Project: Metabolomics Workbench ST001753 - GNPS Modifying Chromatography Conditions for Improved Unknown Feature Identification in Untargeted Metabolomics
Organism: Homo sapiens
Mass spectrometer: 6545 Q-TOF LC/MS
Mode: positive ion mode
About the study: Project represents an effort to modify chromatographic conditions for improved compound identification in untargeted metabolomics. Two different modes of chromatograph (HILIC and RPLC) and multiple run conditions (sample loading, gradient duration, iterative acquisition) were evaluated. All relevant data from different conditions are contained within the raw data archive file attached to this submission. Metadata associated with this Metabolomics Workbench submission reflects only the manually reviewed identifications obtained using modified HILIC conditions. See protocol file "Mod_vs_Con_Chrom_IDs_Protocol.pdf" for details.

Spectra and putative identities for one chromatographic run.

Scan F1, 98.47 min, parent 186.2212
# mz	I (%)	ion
186.2210	100	C12H28N+ (precursor)
130.1583	62	C8H20N+ loss of C4H8
57.0708	52
41.0387	20	C3H5+
74.0963	15	C4H12N+
72.0814	8	C4H10N+
86.0987	4
Composition C12H28N+; not identified further. Likely class: Organonitrogen compounds. Estimated probability 1.00.

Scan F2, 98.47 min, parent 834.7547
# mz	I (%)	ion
537.4869	100	C34H65O4+
575.5001	56	C37H67O4+
561.4873	56	C36H65O4+
834.7520	45	C52H100NO6+ (precursor)
538.4946	17
263.2357	13	C18H31O+
562.4910	12
576.5095	11	C37H68O4+•
547.4667	10
589.5184	9	C38H69O4+
[M+NH4]+ of TG 49:2, C52H96O6 (rule-based lipid annotation).

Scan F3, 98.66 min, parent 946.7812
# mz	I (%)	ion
878.7256	100	C56H96NO6+ loss of C5H8
946.7834	89	C61H104NO6+ (precursor)
601.5179	52	C39H69O4+
647.5051	21	C43H67O4+
929.7621	15
879.7307	13
625.5178	12	C41H69O4+
649.5196	11	C43H69O4+
339.2893	11	C21H39O3+
602.5243	8
Level 4: C61H104NO6+.

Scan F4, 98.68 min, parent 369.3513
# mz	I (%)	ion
369.3489	100	C27H45+ (precursor)
161.1317	47	C12H17+
95.0849	36	C7H11+
109.1007	26	C8H13+
133.0997	22
147.1158	21	C11H15+
149.1320	19	C11H17+
135.1156	18	C10H15+
175.1472	16	C13H19+
123.1165	16	C9H15+
Composition C27H45+; not identified further. Estimated probability 1.00.

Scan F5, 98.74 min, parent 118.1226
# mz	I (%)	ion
44.0499	100	C2H6N+ loss of C4H10O
72.0809	100	C4H10N+ loss of C2H6O
100.1115	47	C6H14N+ loss of H2O
45.0337	38	C2H5O+ loss of C4H11N
118.1214	23	C6H16NO+ (precursor)
74.0963	17	C4H12N+ loss of C2H4O
58.0653	17	C3H8N+ loss of C3H8O
59.0725	9
70.0667	5
85.9373	5
[M+H]+, C6H15NO, CCN(CC)CCO, N,N-Diethylethanolamine [level 2]. Compound class: Organonitrogen compounds.
